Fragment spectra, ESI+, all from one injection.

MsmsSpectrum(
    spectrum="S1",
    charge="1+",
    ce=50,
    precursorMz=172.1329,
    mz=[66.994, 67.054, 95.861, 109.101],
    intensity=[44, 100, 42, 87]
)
Composition C9H18NO2+; not identified further. (p = 0.99). Eluted at 13.6 min.
Peak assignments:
  m/z 67.054 C5H7+
  m/z 109.101 C8H13+

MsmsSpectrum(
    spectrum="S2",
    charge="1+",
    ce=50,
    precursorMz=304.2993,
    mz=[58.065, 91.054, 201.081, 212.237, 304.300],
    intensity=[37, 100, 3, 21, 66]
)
[M]+ of C21H38N: Benzododecinium, CCCCCCCCCCCC[N+](C)(C)Cc1ccccc1, or an isomer much like it. Class: Benzene and substituted derivatives. (p = 0.97). Eluted at 13.7 min.
Peak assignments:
  m/z 58.065 C3H8N+
  m/z 91.054 C7H7+
  m/z 212.237 C14H30N+
  m/z 304.300 precursor
Possible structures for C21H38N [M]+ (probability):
  Benzododecinium, CCCCCCCCCCCC[N+](C)(C)Cc1ccccc1 (0.97)
  something else (0.03)

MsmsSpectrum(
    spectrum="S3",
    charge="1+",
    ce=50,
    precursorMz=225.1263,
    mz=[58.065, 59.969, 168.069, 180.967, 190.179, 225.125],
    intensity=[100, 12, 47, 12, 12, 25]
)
Composition C8H21N2O3S+; not identified further. (p = 0.95). Eluted at 13.6 min.
Peak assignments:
  m/z 58.065 C3H8N+
  m/z 168.069 C5H14NO3S+
  m/z 225.125 precursor

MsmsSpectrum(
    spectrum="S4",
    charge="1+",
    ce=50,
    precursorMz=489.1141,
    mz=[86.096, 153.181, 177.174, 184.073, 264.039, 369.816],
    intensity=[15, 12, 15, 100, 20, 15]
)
Composition C14H27N4O11P2+; not identified further. Class: Pyrimidine nucleotides. (p = 0.97). Eluted at 13.7 min.
Peak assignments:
  m/z 86.096 C5H12N+
  m/z 184.073 C5H15NO4P+
  m/z 264.039 C5H16NO7P2+

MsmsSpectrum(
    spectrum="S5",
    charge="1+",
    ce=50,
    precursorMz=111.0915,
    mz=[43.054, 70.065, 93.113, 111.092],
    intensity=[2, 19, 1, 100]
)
Composition C6H11N2+; not identified further. (p = 0.99). Eluted at 13.7 min.
Peak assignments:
  m/z 43.054 C3H7+
  m/z 70.065 C4H8N+
  m/z 111.092 precursor

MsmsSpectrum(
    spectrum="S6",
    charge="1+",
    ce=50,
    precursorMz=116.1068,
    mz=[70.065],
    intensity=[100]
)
Composition C6H14NO+; not identified further. (p = 0.99). Eluted at 13.7 min.
Peak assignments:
  m/z 70.065 C4H8N+

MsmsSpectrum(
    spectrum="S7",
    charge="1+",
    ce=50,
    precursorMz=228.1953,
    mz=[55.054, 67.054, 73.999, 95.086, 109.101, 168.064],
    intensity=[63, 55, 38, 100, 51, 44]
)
Composition C13H26NO2+; not identified further. (p = 1.00). Eluted at 13.7 min.
Peak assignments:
  m/z 55.054 C4H7+
  m/z 67.054 C5H7+
  m/z 95.086 C7H11+
  m/z 109.101 C8H13+

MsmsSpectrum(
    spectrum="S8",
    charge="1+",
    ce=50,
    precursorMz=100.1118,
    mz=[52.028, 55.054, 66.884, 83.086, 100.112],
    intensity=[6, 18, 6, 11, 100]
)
Composition C6H14N+; not identified further. Class: Organonitrogen compounds. (p = 1.00). Eluted at 13.6 min.
Peak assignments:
  m/z 55.054 C4H7+
  m/z 83.086 C6H11+
  m/z 100.112 precursor

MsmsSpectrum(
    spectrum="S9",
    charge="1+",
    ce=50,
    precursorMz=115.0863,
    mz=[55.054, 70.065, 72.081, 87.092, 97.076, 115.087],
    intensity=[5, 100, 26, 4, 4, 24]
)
C5H11N2O+; most likely C5H10N2O as [M+H]+. No structure assigned. Class: Carboxylic acids and derivatives. (p = 0.75). Eluted at 13.7 min.
Peak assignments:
  m/z 55.054 C4H7+
  m/z 70.065 C4H8N+
  m/z 72.081 C4H10N+
  m/z 97.076 C5H9N2+
  m/z 115.087 precursor
Possible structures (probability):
  3-aminopiperidin-2-one, NC1CCCNC1=O as [M+H]+ (0.46)
  Ornithine, NCCCC(N)C(=O)O as [M+H-H2O]+ (0.18)
  something else (0.36)

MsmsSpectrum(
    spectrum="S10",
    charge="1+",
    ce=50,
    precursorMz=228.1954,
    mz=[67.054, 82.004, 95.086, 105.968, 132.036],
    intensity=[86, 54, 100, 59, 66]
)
Composition C13H26NO2+; not identified further. (p = 0.95). Eluted at 13.6 min.
Peak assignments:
  m/z 67.054 C5H7+
  m/z 95.086 C7H11+

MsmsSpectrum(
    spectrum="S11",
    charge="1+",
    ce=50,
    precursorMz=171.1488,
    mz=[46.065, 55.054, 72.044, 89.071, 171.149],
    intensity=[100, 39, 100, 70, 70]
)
Best structure, with high confidence: 3-Cyclohexyl-1,1-dimethylurea, CN(C)C(=O)NC1CCCCC1 (C9H18N2O, [M+H]+). (p = 0.92). Eluted at 13.7 min.
Peak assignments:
  m/z 46.065 C2H8N+
  m/z 55.054 C4H7+
  m/z 72.044 C3H6NO+
  m/z 89.071 C3H9N2O+
  m/z 171.149 precursor
Possible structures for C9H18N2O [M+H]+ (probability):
  3-Cyclohexyl-1,1-dimethylurea, CN(C)C(=O)NC1CCCCC1 (0.92)
  something else (0.08)

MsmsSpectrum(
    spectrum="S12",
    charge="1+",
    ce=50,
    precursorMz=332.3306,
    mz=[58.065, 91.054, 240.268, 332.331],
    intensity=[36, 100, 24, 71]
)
[M]+ of C23H42N: Benzyl-dimethyl-tetradecylammonium, CCCCCCCCCCCCCC[N+](C)(C)Cc1ccccc1, or an isomer much like it. Class: Benzene and substituted derivatives. (p = 0.97). Eluted at 13.7 min.
Peak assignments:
  m/z 58.065 C3H8N+
  m/z 91.054 C7H7+
  m/z 240.268 C16H34N+
  m/z 332.331 precursor
Possible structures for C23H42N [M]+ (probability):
  Benzyl-dimethyl-tetradecylammonium, CCCCCCCCCCCCCC[N+](C)(C)Cc1ccccc1 (0.97)
  something else (0.03)

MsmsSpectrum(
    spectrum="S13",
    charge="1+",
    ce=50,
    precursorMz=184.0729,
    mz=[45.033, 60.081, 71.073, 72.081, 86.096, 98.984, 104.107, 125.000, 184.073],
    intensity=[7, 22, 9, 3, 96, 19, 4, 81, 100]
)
Composition C5H15NO4P+; not identified further. May be an in-source fragment. (p = 1.00). Eluted at 13.7 min.
Peak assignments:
  m/z 45.033 C2H5O+
  m/z 60.081 C3H10N+
  m/z 86.096 C5H12N+
  m/z 98.984 H4O4P+
  m/z 125.000 C2H6O4P+
  m/z 184.073 precursor

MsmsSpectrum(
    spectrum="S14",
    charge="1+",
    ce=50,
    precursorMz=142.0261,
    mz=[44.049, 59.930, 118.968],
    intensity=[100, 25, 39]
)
Composition C2H9NO4P+; not identified further. (p = 0.99). Eluted at 13.7 min.
Peak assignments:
  m/z 44.049 C2H6N+
Possible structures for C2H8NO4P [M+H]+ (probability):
  Ethanolamine phosphate, NCCOP(=O)(O)O (0.16)
  something else (0.84)

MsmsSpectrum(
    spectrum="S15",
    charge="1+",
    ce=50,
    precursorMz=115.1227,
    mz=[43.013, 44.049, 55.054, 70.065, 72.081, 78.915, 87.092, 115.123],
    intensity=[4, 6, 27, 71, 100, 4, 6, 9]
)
C6H15N2+; most likely C6H14N2 as [M+H]+. No structure assigned. (p = 0.73). Eluted at 13.6 min.
Peak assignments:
  m/z 44.049 C2H6N+
  m/z 55.054 C4H7+
  m/z 70.065 C4H8N+
  m/z 72.081 C4H10N+
  m/z 87.092 C4H11N2+
  m/z 115.123 precursor
Possible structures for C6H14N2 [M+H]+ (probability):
  2,4,5-trimethylimidazolidine, CC1NC(C)C(C)N1 (0.05)
  2-methyl-1,3-diazepane, CC1NCCCCN1 (0.04)
  N'-ethenylbutane-1,4-diamine, C=CNCCCCN (0.04)
  2-(aziridin-1-yl)-2-methylpropan-1-amine, CC(C)(CN)N1CC1 (0.03)
  something else (0.84)

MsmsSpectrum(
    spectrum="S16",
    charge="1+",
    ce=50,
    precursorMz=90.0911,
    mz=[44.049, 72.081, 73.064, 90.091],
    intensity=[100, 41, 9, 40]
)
C4H12NO+; most likely C4H11NO as [M+H]+. No structure assigned. (p = 0.99). Eluted at 13.7 min.
Peak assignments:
  m/z 44.049 C2H6N+
  m/z 72.081 C4H10N+
  m/z 73.064 C4H9O+
  m/z 90.091 precursor
Possible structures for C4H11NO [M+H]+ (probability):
  Dimethylethanolamine, CN(C)CCO (0.23)
  2-ethoxyethanamine, CCOCCN (0.17)
  3-aminobutan-1-ol, CC(N)CCO (0.05)
  2-(ethylamino)ethanol, CCNCCO (0.03)
  3-(methylamino)propan-1-ol, CNCCCO (0.03)
  something else (0.49)

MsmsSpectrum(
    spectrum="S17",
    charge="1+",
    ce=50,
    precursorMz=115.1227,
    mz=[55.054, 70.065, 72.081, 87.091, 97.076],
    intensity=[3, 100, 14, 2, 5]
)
C6H15N2+; most likely C6H14N2 as [M+H]+. No structure assigned. Class: Organonitrogen compounds. (p = 0.91). Eluted at 13.7 min.
Peak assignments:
  m/z 70.065 C4H8N+
  m/z 72.081 C4H10N+

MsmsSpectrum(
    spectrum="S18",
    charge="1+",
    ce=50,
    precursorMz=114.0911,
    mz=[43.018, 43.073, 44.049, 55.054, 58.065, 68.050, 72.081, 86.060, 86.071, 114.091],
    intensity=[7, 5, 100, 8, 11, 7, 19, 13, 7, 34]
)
Composition C6H12NO+; not identified further. (p = 0.97). Eluted at 13.6 min.
Peak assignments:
  m/z 43.018 C2H3O+
  m/z 44.049 C2H6N+
  m/z 55.054 C4H7+
  m/z 58.065 C3H8N+
  m/z 68.050 C4H6N+
  m/z 72.081 C4H10N+
  m/z 86.060 C4H8NO+
  m/z 114.091 precursor

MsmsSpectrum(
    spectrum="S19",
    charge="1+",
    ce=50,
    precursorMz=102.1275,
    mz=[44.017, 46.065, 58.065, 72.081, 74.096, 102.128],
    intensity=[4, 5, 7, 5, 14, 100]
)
Composition C6H16N+; not identified further. Class: Organonitrogen compounds. (p = 1.00). Eluted at 13.7 min.
Peak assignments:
  m/z 46.065 C2H8N+
  m/z 58.065 C3H8N+
  m/z 72.081 C4H10N+
  m/z 74.096 C4H12N+
  m/z 102.128 precursor

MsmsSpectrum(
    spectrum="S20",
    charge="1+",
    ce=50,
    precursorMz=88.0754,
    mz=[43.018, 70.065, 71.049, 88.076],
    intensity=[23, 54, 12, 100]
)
C4H10NO+; most likely C4H9NO as [M+H]+. No structure assigned. (p = 0.95). Eluted at 13.6 min.
Peak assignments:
  m/z 43.018 C2H3O+
  m/z 70.065 C4H8N+
  m/z 71.049 C4H7O+
  m/z 88.076 precursor
Possible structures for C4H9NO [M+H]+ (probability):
  3-aminobutan-2-one, CC(=O)C(C)N (0.12)
  4-iminobutan-2-ol, CC(O)CC=N (0.03)
  something else (0.85)

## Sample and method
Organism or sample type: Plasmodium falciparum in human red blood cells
MS platform: Thermo Orbitrap Exploris 240
Treatment: vehicle (DMSO)
Strain: PfD7-GFP
Time: 8 h
Material: red blood cells
Health: infected
This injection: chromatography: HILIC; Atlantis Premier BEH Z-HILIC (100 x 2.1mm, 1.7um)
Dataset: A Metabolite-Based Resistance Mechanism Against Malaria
